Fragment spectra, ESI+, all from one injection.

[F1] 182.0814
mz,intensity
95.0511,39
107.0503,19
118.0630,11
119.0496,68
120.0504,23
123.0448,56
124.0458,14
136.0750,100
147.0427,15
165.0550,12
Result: [M+H]+ of C9H11NO3. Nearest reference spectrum Tyrosine, NC(Cc1ccc(O)cc1)C(=O)O; the fit is partial, so an isomer is as likely. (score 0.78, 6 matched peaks). RT 0.4 min.
Assigned peaks: 119.0496 C8H7O+ loss of CH5NO2; 123.0448 C7H7O2+ loss of C2H5NO; 136.0750 C8H10NO+ loss of CH2O2; 147.0427 C9H7O2+ loss of H2O + NH3; 165.0550 C9H9O3+ loss of NH3

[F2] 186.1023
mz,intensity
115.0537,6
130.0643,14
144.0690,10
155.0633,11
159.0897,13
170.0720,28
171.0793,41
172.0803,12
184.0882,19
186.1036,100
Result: C11H12N3+; most likely C11H11N3 as [M+H]+. No structure assigned. RT 3.7 min.
Assigned peaks: 115.0537 C9H7+ loss of C2H5N3; 130.0643 C9H8N+ loss of C2H4N2; 170.0720 C10H8N3+ loss of CH4; 186.1036 C11H12N3+ (precursor)
Structure candidates for C11H11N3 [M+H]+, most likely first: 0.38 N-methyl-5-phenylpyrimidin-2-amine, CNc1ncc(-c2ccccc2)cn1; 0.62 not listed

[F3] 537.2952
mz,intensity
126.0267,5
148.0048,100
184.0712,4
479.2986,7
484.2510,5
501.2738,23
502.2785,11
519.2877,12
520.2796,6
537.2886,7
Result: C26H46N2NaO6S+ fits the precursor and fragments; [M+Na]+ of C26H46N2O6S. Structure not assigned. RT 3.8 min.
Assigned peaks: 519.2877 C26H44N2NaO5S+ loss of H2O

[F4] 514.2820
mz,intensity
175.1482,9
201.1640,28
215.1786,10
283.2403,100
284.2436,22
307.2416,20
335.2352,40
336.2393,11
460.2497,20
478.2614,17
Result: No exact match. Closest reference: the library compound, CC(CC(=O)NCCS(=O)(=O)O)C1CCC2C3C(O)CC4CC(O)CCC4(C)C3CCC12C ([M+H]+ 486.2884), shifted by +27.9949 (+CO). Ion C26H44NO7S+, neutral C26H43NO7S. The link is tentative. RT 4.6 min.
Assigned peaks: 175.1482 C13H19+; 201.1640 C15H21+; 215.1786 C16H23+; 283.2403 C21H31+; 307.2416 C23H31+; 335.2352 C24H31O+; 478.2614 C26H40NO5S+ loss of 2 H2O

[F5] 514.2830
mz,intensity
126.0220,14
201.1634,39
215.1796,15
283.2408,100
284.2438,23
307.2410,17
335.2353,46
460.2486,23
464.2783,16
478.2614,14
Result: C26H44NO7S+; most likely C26H43NO7S as [M+H]+. No structure assigned. Likely class: Steroids and steroid derivatives. RT 4.7 min.
Assigned peaks: 126.0220 C2H8NO3S+; 201.1634 C15H21+; 215.1796 C16H23+; 283.2408 C21H31+; 307.2410 C23H31+; 335.2353 C24H31O+; 460.2486 C26H38NO4S+ loss of 3 H2O; 478.2614 C26H40NO5S+ loss of 2 H2O
Structure candidates for C26H43NO7S [M+H]+, most likely first: 0.15 CC(CC(=O)C(=O)NCCS(=O)(=O)O)C1CCC2C3C(O)CC4CC(O)CCC4(C)C3CCC12C (in silico); 0.04 CC(C=CC(=O)NCCS(=O)(=O)O)C1CCC2C3C(O)C(O)C4CC(O)CCC4(C)C3CCC12C; 0.81 not listed

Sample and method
Source given for the study: animalia
MS platform: maXis
Preparation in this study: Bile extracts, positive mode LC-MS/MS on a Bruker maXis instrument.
Material: bile
Method: positive mode LC-MS/MS, maXis
Dataset: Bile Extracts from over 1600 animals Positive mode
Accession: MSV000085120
